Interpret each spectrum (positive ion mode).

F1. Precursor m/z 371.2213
53.038 [25] "C4H5+", 107.085 [19] "C8H11+", 117.072 [16], 125.060 [15] "C7H9O2+", 143.084 [16], 156.093 [26] "C12H12+•", 157.098 [14], 171.117 [56] "C13H15+", 176.084 [23] "C11H12O2+•", 185.097 [67] "C13H13O+", 195.117 [34] "C15H15+", 199.112 [100] "C14H15O+", 200.111 [28], 217.113 [29], 235.145 [16], 259.167 [17], 289.195 [29] "C22H25+ (CH6O4 lost)", 353.148 [23]
Identity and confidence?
The ion is C23H31O4+. Eluted at 483 s.

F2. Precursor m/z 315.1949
55.055 [26], 77.038 [16], 79.055 [18], 91.054 [100] "C7H7+", 92.058 [19], 105.068 [25], 115.054 [52] "C9H7+", 117.070 [79] "C9H9+", 127.053 [19], 128.062 [66] "C10H8+•", 129.070 [76] "C10H9+", 130.073 [18], 131.086 [21] "C10H11+", 141.070 [21] "C11H9+", 143.085 [23], 165.069 [27], 171.081 [34] "C12H11O+", 178.078 [15]
Best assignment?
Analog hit: 7a hydroxy dhea | CC12CCC3C(C(O)C=C4CC(O)CCC43C)C1CCC2=O | [M+H-H2O]+ | delta +27.9949 | +CO. Ion formula C20H27O3+. The link is tentative. Eluted at 530 s.

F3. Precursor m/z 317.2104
74.061 [15], 109.102 [60] "C8H13+", 110.105 [20], 121.100 [14], 145.100 [13], 161.135 [14], 177.107 [16], 187.146 [13], 215.144 [33] "C15H19O+", 216.106 [13], 217.159 [13] "C15H21O+", 227.178 [14], 237.832 [13], 243.210 [12], 253.196 [12] "C19H25+ (CH2O2 + H2O lost)", 271.206 [100] "C19H27O+ (CH2O2 lost)", 299.196 [13], 317.212 [55] "precursor"
Annotation?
The ion is C20H29O3+. Eluted at 536 s.

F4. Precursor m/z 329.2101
59.049 [4] "C3H7O+", 107.086 [28] "C8H11+", 108.090 [12], 115.077 [3], 163.076 [100] "C10H11O2+", 164.079 [12], 165.128 [15] "C11H17O+", 166.130 [5], 187.112 [6] "C13H15O+", 201.128 [7] "C14H17O+", 253.159 [18] "C18H21O+ (C3H8O2 lost)", 254.163 [5], 269.191 [5] "C19H25O+ (C2H4O2 lost)", 283.206 [5] "C20H27O+ (CH2O2 lost)", 284.211 [4], 284.290 [4], 311.199 [8], 329.212 [6] "precursor"
Identity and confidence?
The ion is C21H29O3+. Eluted at 496 s.

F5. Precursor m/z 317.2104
55.055 [51] "C4H7+", 67.055 [100] "C5H7+", 77.038 [61] "C6H5+", 79.055 [43] "C6H7+", 81.070 [26] "C6H9+", 86.017 [29], 95.087 [27], 105.070 [27] "C8H9+", 108.961 [19], 119.085 [42] "C9H11+", 128.061 [48] "C10H8+•", 129.068 [21], 152.064 [23], 153.073 [25], 156.094 [23] "C12H12+•", 159.117 [30] "C12H15+", 165.068 [25], 170.102 [24]
Best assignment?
The ion is C20H29O3+. Eluted at 497 s.
Chance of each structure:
- PGI2, CCCCCC(O)C=CC1C(O)CC2OC(=CCCCC(=O)O)CC21 as [M+H-2H2O]+ (9%)
- 15-deoxy-PGJ2, CCCCCC=CC=C1C(=O)C=CC1CC=CCCCC(=O)O as [M+H]+ (3%)
- PGD2 (LMFA03010004), CCCCCC(O)C=CC1C(=O)CC(O)C1CC=CCCCC(=O)O as [M+H-2H2O]+ (3%)
- not listed (85%)

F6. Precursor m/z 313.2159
55.055 [94] "C4H7+", 81.070 [90] "C6H9+", 91.055 [61] "C7H7+", 93.070 [41] "C7H9+", 95.086 [47] "C7H11+", 105.069 [65] "C8H9+", 117.070 [41] "C9H9+", 129.071 [57] "C10H9+", 131.087 [41], 141.070 [53] "C11H9+", 145.102 [65] "C11H13+", 155.085 [46] "C12H11+", 156.093 [41] "C12H12+•", 169.102 [100] "C13H13+", 182.109 [56] "C14H14+•", 183.118 [49] "C14H15+", 187.113 [38] "C13H15O+", 211.149 [94] "C16H19+"
Which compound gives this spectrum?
The ion is C21H29O2+. Eluted at 480 s.

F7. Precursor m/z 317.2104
55.055 [16] "C4H7+", 66.048 [15], 67.055 [35], 77.040 [25] "C6H5+", 79.055 [31] "C6H7+", 81.068 [19], 91.055 [100] "C7H7+", 93.071 [55] "C7H9+", 105.071 [16], 117.070 [19] "C9H9+", 119.085 [13], 128.062 [39] "C10H8+•", 129.071 [18], 130.076 [17], 131.085 [12] "C10H11+", 145.065 [32] "C10H9O+", 168.093 [30] "C13H12+•", 213.128 [15] "C15H17O+"
Identity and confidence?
The ion is C20H29O3+. Eluted at 522 s.

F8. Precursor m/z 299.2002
55.054 [27] "C4H7+", 91.056 [23], 115.054 [34] "C9H7+", 128.060 [22], 129.070 [19] "C10H9+", 141.070 [56] "C11H9+", 142.077 [25], 143.086 [21] "C11H11+", 154.076 [32], 155.085 [56] "C12H11+", 165.071 [46], 166.078 [33] "C13H10+•", 167.085 [48] "C13H11+", 169.100 [19], 180.092 [21], 181.101 [100] "C14H13+", 193.101 [14], 195.116 [40] "C15H15+"
Which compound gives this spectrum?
The ion is C20H27O2+. Eluted at 493 s.

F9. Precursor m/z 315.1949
69.071 [2], 129.070 [3], 131.087 [2] "C10H11+", 145.065 [5] "C10H9O+", 149.096 [2], 173.096 [2] "C12H13O+", 187.112 [100] "C13H15O+", 188.115 [15], 199.112 [10] "C14H15O+", 209.132 [4], 213.126 [5], 215.143 [3] "C15H19O+", 227.143 [6] "C16H19O+ (C4H8O2 lost)", 253.196 [2] "C19H25+ (CH2O3 lost)", 269.190 [10] "C19H25O+ (CH2O2 lost)", 270.193 [3], 271.206 [5] "C19H27O+ (CO2 lost)", 315.194 [19] "precursor"
Which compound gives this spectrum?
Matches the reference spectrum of 1,4a-dimethyl-9-oxo-7-propan-2-yl-3,4,10,10a-tetrahydro-2H-phenanthrene-1-carboxylic acid. Formula C20H26O3, ion [M+H]+, structure CC(C)c1ccc2c(c1)C(=O)CC1C(C)(C(=O)O)CCCC21C. Eluted at 531 s.

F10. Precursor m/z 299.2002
55.054 [34] "C4H7+", 67.054 [31] "C5H7+", 79.054 [25] "C6H7+", 91.054 [83] "C7H7+", 105.069 [26] "C8H9+", 115.054 [86] "C9H7+", 117.069 [54] "C9H9+", 127.054 [35] "C10H7+", 128.062 [100] "C10H8+•", 129.070 [74] "C10H9+", 141.070 [61] "C11H9+", 142.077 [25] "C11H10+•", 153.070 [58] "C12H9+", 154.077 [51], 155.085 [26] "C12H11+", 165.071 [26], 167.086 [54] "C13H11+", 168.091 [26]
Annotation?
The ion is C20H27O2+. Eluted at 505 s.

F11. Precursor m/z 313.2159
97.066 [23], 115.077 [17], 147.118 [95] "C11H15+", 157.102 [26] "C12H13+", 169.102 [31] "C13H13+", 171.117 [55] "C13H15+", 173.133 [25] "C13H17+", 183.116 [17] "C14H15+", 185.133 [22] "C14H17+", 187.112 [30] "C13H15O+", 197.131 [16], 211.149 [55] "C16H19+", 212.151 [15], 225.165 [55], 226.169 [22], 267.212 [100] "C20H27+ (CH2O2 lost)", 268.213 [22], 313.217 [21] "precursor"
Best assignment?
The ion is C21H29O2+. Eluted at 480 s.

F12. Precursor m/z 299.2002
71.050 [32] "C4H7O+", 133.105 [27], 137.095 [32] "C9H13O+", 141.091 [38] "C8H13O2+", 146.104 [28], 154.004 [30], 159.118 [46], 164.873 [38], 169.105 [44], 183.117 [71] "C14H15+", 185.132 [82] "C14H17+", 202.103 [25], 211.149 [100] "C16H19+ (C4H8O2 lost)", 228.145 [22], 253.195 [98] "C19H25+ (CH2O2 lost)", 254.199 [36], 264.263 [23], 271.154 [36]
What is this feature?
The ion is C20H27O2+. Eluted at 481 s.
Chance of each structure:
- CC(C)c1ccc2c(c1)C(O)CC1C(C)(C(=O)O)CCCC21C as [M+H-H2O]+ (15%)
- Triptobenzene D, CC1=C(C(=O)O)CCC2(C)c3ccc(C(C)C)cc3CCC12 as [M+H]+ (6%)
- not listed (79%)

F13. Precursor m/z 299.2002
67.054 [26] "C5H7+", 79.054 [14] "C6H7+", 81.071 [42] "C6H9+", 87.045 [23], 95.085 [39] "C7H11+", 117.069 [20], 131.087 [47] "C10H11+", 142.077 [13], 143.087 [21], 155.085 [100] "C12H11+", 159.117 [32] "C12H15+", 169.101 [24] "C13H13+", 184.120 [18], 195.117 [17] "C15H15+", 197.132 [27] "C15H17+", 210.140 [14] "C16H18+•", 229.142 [18], 253.196 [14] "C19H25+ (CH2O2 lost)"
What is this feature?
The ion is C20H27O2+. Eluted at 509 s.

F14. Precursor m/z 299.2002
57.070 [55] "C4H9+", 58.962 [20], 67.054 [46] "C5H7+", 91.030 [50], 105.068 [45], 118.064 [20], 119.085 [44] "C9H11+", 128.062 [33] "C10H8+•", 130.078 [22] "C10H10+•", 131.085 [31] "C10H11+", 133.067 [20], 133.102 [100] "C10H13+", 145.103 [50], 155.086 [64] "C12H11+", 159.117 [35] "C12H15+", 180.092 [23], 184.121 [21], 199.124 [27]
Best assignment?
The ion is C20H27O2+. Eluted at 481 s.

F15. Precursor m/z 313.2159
67.055 [31] "C5H7+", 69.071 [39], 79.054 [31] "C6H7+", 91.054 [28] "C7H7+", 93.072 [30], 95.087 [37], 96.089 [22], 131.086 [67] "C10H11+", 143.085 [35], 147.080 [69] "C10H11O+", 155.084 [40], 157.065 [30] "C11H9O+", 159.081 [24] "C11H11O+", 169.100 [69], 171.081 [92] "C12H11O+", 183.118 [51] "C14H15+", 187.111 [100] "C13H15O+", 188.116 [34]
What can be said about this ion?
The ion is C21H29O2+. Eluted at 520 s.

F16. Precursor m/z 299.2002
55.054 [30] "C4H7+", 59.049 [26] "C3H7O+", 67.055 [32] "C5H7+", 79.054 [50] "C6H7+", 91.054 [86] "C7H7+", 115.054 [86] "C9H7+", 117.070 [36] "C9H9+", 128.063 [100] "C10H8+•", 129.069 [35], 141.070 [57] "C11H9+", 142.078 [34] "C11H10+•", 153.069 [40] "C12H9+", 154.077 [37], 155.086 [47] "C12H11+", 165.069 [49], 167.086 [63] "C13H11+", 168.091 [26], 180.092 [39]
Which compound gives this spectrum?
The ion is C20H27O2+. Eluted at 507 s.

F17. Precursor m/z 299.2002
121.103 [17], 129.089 [12], 132.047 [19], 155.084 [17], 159.117 [34] "C12H15+", 169.102 [17] "C13H13+", 173.137 [12], 196.125 [13] "C15H16+•", 211.150 [43] "C16H19+ (C4H8O2 lost)", 224.119 [16], 229.160 [17] "C16H21O+ (C4H6O lost)", 239.142 [16], 243.216 [11], 253.195 [100] "C19H25+ (CH2O2 lost)", 255.174 [11] "C18H23O+ (C2H4O lost)", 282.280 [15], 284.298 [13], 299.203 [18] "precursor"
What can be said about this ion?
The ion is C20H27O2+. Eluted at 485 s.
Chance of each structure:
- CC(C)c1ccc2c(c1)C(O)CC1C(C)(C(=O)O)CCCC21C as [M+H-H2O]+ (13%)
- CC(C)c1ccc2c(c1)CC1OC(=O)C3(C)CCCC2(C)C13 as [M+H]+ (7%)
- CC(C)c1ccc2c(c1)CCC1C(C)(C(=O)O)CCC(O)C21C as [M+H-H2O]+ (3%)
- not listed (77%)

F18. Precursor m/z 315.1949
57.070 [3], 121.101 [3], 128.057 [3], 131.086 [4] "C10H11+", 145.064 [4] "C10H9O+", 147.081 [3] "C10H11O+", 171.081 [3] "C12H11O+", 187.113 [100] "C13H15O+", 188.116 [17], 197.131 [3], 199.113 [9] "C14H15O+", 201.127 [6], 213.128 [5] "C15H17O+", 227.144 [12] "C16H19O+ (C4H8O2 lost)", 243.211 [2], 269.190 [10] "C19H25O+ (CH2O2 lost)", 271.206 [9] "C19H27O+ (CO2 lost)", 315.196 [29] "precursor"
Which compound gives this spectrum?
Level 3: C20H26O3 | [M+H]+ | 1,4a-dimethyl-9-oxo-7-propan-2-yl-3,4,10,10a-tetrahydro-2H-phenanthrene-1-carboxylic acid or isomer | CC(C)c1ccc2c(c1)C(=O)CC1C(C)(C(=O)O)CCCC21C. Eluted at 533 s.

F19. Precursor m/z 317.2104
55.054 [33] "C4H7+", 67.055 [36] "C5H7+", 77.038 [42] "C6H5+", 79.053 [43], 81.070 [35] "C6H9+", 91.054 [83] "C7H7+", 93.070 [100] "C7H9+", 95.086 [49] "C7H11+", 105.069 [74], 107.049 [30] "C7H7O+", 107.086 [37] "C8H11+", 119.084 [41], 121.065 [29] "C8H9O+", 131.085 [42], 145.100 [37], 161.095 [33], 169.101 [30] "C13H13+", 197.130 [31]
Best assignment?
The ion is C20H29O3+. Eluted at 501 s.

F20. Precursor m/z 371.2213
71.086 [6] "C5H11+", 93.069 [7], 95.084 [5], 131.047 [5], 143.085 [19], 145.101 [5] "C11H13+", 157.100 [37], 158.107 [7], 171.117 [7] "C13H15+", 172.121 [11], 179.933 [6], 185.096 [32] "C13H13O+", 199.111 [100] "C14H15O+", 200.117 [16], 264.144 [6], 293.184 [5], 339.191 [5], 353.210 [16] "C23H29O3+ (H2O lost)"
What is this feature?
The ion is C23H31O4+. Eluted at 479 s.

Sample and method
Organism or sample type: Tolypocladium inflatum
Instrument: 6545 Q-TOF LC/MS
Preparation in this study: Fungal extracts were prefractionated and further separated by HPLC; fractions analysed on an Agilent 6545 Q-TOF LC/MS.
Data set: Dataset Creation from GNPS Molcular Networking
